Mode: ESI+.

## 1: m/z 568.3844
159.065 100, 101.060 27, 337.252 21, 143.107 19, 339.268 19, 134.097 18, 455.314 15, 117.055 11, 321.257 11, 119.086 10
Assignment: Ion formula C29H55NNaO8+; adduct and structure open. This ion alone may not settle the call. Elutes at 15.1 min.

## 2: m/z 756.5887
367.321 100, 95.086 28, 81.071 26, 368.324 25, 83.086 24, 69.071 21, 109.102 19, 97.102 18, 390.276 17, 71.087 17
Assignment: Fragment formulas: 367.321 C23H43O3+, 95.086 C7H11+. C43H83NO7P+; most likely C43H82NO7P as [M+H]+. No structure assigned. Likely class: Glycerophospholipids. Elutes at 14.8 min.

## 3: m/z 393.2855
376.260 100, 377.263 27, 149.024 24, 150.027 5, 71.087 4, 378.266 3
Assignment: Best ion formula, uncertain: C21H37N4O3+. Elutes at 14.6 min.
Possible structures for C21H33N3O3 [M+NH4]+ (probability): CC(C)(C)C(=O)Nc1cc(NC(=O)C(C)(C)C)cc(NC(=O)C(C)(C)C)c1 (0.25); something else (0.75)

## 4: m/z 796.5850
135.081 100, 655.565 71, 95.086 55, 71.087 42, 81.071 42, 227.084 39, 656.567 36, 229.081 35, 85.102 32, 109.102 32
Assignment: Fragment formulas: 655.565 C43H75O4+, 135.081 C9H11O+, 95.086 C7H11+. Lipid: PE 40:4 (C45H82NO8P, [M+H]+). Sum composition; the individual chains are not resolved. Elutes at 15.2 min.

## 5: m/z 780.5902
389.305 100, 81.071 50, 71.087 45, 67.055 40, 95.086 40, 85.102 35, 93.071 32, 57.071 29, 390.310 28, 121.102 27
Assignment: Fragment formulas: 389.305 C25H41O3+, 81.071 C6H9+, 71.087 C5H11+. Ion formula C45H83NO7P+; adduct and structure open. Likely class: Glycerophospholipids. Elutes at 14.6 min.

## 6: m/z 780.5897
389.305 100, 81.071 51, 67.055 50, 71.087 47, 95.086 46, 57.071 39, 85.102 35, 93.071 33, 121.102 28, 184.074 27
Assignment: Assigned ions: 389.305 C25H41O3+, 81.071 C6H9+. Ion formula C45H83NO7P+; adduct and structure open. Likely class: Glycerophospholipids. Elutes at 15.0 min.

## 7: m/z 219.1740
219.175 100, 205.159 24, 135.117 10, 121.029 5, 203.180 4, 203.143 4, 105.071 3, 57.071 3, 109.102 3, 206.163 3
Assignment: Ion formula C15H23O+; adduct and structure open. Elutes at 15.0 min.

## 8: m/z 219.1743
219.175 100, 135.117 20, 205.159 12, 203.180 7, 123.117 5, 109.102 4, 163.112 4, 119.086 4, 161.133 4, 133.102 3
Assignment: Ion formula C15H23O+; adduct and structure open. Elutes at 14.7 min.

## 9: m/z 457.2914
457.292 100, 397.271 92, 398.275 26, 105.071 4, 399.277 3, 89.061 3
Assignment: C26H42NaO5+; most likely C26H42O5 as [M+Na]+. No structure assigned. Elutes at 14.7 min.

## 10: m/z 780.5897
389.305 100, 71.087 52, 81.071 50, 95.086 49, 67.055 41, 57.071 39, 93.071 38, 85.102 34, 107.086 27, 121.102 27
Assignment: Peaks explained: 389.305 C25H41O3+, 71.087 C5H11+. Ion formula C45H83NO7P+; adduct and structure open. Elutes at 14.8 min.

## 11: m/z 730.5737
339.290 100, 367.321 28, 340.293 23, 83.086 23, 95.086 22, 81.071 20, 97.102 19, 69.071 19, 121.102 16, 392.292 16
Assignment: Fragments: 367.321 C23H43O3+, 339.290 C21H39O3+, 83.086 C6H11+. Ion formula C41H81NO7P+; adduct and structure open. Likely class: Glycerophospholipids. Elutes at 15.0 min.

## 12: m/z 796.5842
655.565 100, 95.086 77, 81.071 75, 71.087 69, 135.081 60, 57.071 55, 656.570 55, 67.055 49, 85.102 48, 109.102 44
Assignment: Fragment formulas: 655.565 C43H75O4+, 95.086 C7H11+, 81.071 C6H9+, 71.087 C5H11+. phosphatidylethanolamine; PE 40:4; C45H82NO8P; [M+H]+. Elutes at 14.7 min.

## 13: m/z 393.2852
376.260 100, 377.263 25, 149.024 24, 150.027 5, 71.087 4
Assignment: Main product ions: 376.260 C21H34N3O3+, 149.024 C8H5O3+. Best ion formula, uncertain: C21H37N4O3+. Elutes at 14.7 min.
Possible structures for C21H33N3O3 [M+NH4]+ (probability): CC(C)(C)C(=O)Nc1cc(NC(=O)C(C)(C)C)cc(NC(=O)C(C)(C)C)c1 (0.25); something else (0.75)

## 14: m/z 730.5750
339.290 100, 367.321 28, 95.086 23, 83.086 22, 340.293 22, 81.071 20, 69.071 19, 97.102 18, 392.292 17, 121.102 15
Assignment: Assigned ions: 367.321 C23H43O3+, 339.290 C21H39O3+, 95.086 C7H11+, 83.086 C6H11+. Ion formula C41H81NO7P+; adduct and structure open. Likely class: Glycerophospholipids. Elutes at 14.6 min.

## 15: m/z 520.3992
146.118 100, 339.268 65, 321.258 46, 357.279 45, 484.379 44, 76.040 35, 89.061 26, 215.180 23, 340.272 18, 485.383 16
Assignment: Fragment formulas: 484.379 C31H50NO3+, 215.180 C16H23+, 146.118 C7H16NO2+. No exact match. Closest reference: Ile-DCA, CCC(C)C(NC(=O)CCC(C)C1CCC2C3CCC4CC(O)CCC4(C)C3CC(O)C12C)C(=O)O ([M+H]+ 506.3840), shifted by +14.0157 (+CH2). Ion C31H54NO5+, neutral C31H53NO5. The link is tentative. Elutes at 15.1 min.

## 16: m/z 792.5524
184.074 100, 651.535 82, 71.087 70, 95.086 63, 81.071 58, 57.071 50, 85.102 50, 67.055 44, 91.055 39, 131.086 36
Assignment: Fragments: 184.074 C5H15NO4P+, 71.087 C5H11+. Ion formula C45H79NO8P+; adduct and structure open. Likely class: Glycerophospholipids. Elutes at 14.8 min.

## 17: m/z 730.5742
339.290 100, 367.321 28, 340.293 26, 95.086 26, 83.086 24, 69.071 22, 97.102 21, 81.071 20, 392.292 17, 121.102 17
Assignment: Main product ions: 367.321 C23H43O3+, 339.290 C21H39O3+, 95.086 C7H11+, 83.086 C6H11+. Ion formula C41H81NO7P+; adduct and structure open. Likely class: Glycerophospholipids. Elutes at 14.8 min.

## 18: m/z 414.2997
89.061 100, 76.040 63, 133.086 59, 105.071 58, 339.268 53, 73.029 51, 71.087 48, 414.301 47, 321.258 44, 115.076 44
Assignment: Main product ions: 339.268 C24H35O+, 105.071 C8H9+, 76.040 C2H6NO2+, 73.029 C3H5O2+. Ion formula C26H40NO3+; adduct and structure open. Likely class: Steroids and steroid derivatives. Possibly formed in the source. Elutes at 15.1 min.

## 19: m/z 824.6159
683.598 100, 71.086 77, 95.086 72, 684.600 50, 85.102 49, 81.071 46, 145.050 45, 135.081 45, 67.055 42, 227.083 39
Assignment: Fragment formulas: 683.598 C45H79O4+, 95.086 C7H11+, 85.102 C6H13+, 71.086 C5H11+. Ion formula C47H87NO8P+; adduct and structure open. Elutes at 15.0 min.

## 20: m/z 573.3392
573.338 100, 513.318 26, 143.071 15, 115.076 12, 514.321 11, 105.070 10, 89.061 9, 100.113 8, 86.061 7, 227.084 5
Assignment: Fragments: 513.318 C29H46NaO6+, 115.076 C6H11O2+, 105.070 C8H9+. C31H50NaO8+; most likely C31H50O8 as [M+Na]+. No structure assigned. Elutes at 15.1 min.

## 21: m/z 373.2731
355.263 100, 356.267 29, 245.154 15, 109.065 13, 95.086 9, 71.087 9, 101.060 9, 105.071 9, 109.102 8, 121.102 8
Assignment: Main product ions: 355.263 C24H35O2+, 245.154 C16H21O2+. Ion formula C24H37O3+; adduct and structure open. Likely class: Steroids and steroid derivatives. Elutes at 14.7 min.

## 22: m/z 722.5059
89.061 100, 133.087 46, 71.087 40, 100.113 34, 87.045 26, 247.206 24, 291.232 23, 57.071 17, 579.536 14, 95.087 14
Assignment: Fragments: 291.232 C19H31O2+, 247.206 C17H27O+, 133.087 C6H13O3+, 89.061 C4H9O2+, 87.045 C4H7O2+, 71.087 C5H11+. Ion formula C37H72NO12+; adduct and structure open. Likely class: Phenol ethers. Elutes at 14.6 min.

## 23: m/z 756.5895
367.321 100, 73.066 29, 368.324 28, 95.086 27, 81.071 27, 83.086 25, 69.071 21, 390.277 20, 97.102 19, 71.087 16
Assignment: Fragments: 367.321 C23H43O3+, 73.066 C4H9O+. C43H83NO7P+; most likely C43H82NO7P as [M+H]+. No structure assigned. Elutes at 14.6 min.

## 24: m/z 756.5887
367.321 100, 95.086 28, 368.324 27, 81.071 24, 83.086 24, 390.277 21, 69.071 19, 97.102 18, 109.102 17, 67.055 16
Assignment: Fragments: 367.321 C23H43O3+, 95.086 C7H11+, 81.071 C6H9+. C43H83NO7P+; most likely C43H82NO7P as [M+H]+. No structure assigned. Likely class: Glycerophospholipids. Elutes at 14.9 min.

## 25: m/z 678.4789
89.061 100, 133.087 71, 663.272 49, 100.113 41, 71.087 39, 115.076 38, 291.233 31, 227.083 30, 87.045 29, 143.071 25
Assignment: Assigned ions: 133.087 C6H13O3+, 89.061 C4H9O2+, 71.087 C5H11+. Ion formula C35H68NO11+; adduct and structure open. Elutes at 14.6 min.

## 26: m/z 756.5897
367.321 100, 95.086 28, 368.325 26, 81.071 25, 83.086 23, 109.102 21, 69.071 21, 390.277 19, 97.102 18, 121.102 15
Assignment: Fragment formulas: 367.321 C23H43O3+, 109.102 C8H13+, 95.086 C7H11+, 83.086 C6H11+, 81.071 C6H9+, 69.071 C5H9+. C43H83NO7P+; most likely C43H82NO7P as [M+H]+. No structure assigned. Likely class: Glycerophospholipids. Elutes at 15.1 min.

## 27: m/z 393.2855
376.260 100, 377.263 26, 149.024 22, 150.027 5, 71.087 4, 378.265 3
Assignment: Main product ions: 376.260 C21H34N3O3+, 149.024 C8H5O3+. Best ion formula, uncertain: C21H37N4O3+. Elutes at 15.1 min.
Possible structures for C21H33N3O3 [M+NH4]+ (probability): CC(C)(C)C(=O)Nc1cc(NC(=O)C(C)(C)C)cc(NC(=O)C(C)(C)C)c1 (0.25); something else (0.75)

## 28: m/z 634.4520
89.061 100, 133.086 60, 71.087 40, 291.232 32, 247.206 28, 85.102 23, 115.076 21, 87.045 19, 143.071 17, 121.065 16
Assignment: Fragments: 133.086 C6H13O3+, 89.061 C4H9O2+. Ion formula C33H64NO10+; adduct and structure open. Elutes at 15.0 min.

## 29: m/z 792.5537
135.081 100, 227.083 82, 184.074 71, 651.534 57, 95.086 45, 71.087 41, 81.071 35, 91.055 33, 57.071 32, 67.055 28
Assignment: Fragment formulas: 227.083 C11H16O3P+, 184.074 C5H15NO4P+, 135.081 C9H11O+, 95.086 C7H11+. Ion formula C45H79NO8P+; adduct and structure open. Likely class: Glycerophospholipids. Elutes at 15.1 min.

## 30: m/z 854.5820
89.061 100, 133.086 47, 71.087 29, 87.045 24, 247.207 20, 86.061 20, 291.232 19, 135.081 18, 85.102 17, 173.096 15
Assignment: Peaks explained: 133.086 C6H13O3+, 89.061 C4H9O2+. Ion formula C43H84NO15+; adduct and structure open. Elutes at 14.9 min.

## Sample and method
Organism: Fusarium fujikuroi
Mass spectrometer: Q Exactive
Sample metadata: material: culture extract; medium: high-nitrogen ICI medium (60 mM NH4NO3); treatment: unconditioned medium control
Dataset: Fusarium
Keywords: Co-Culture 10% ICI 100% ICI
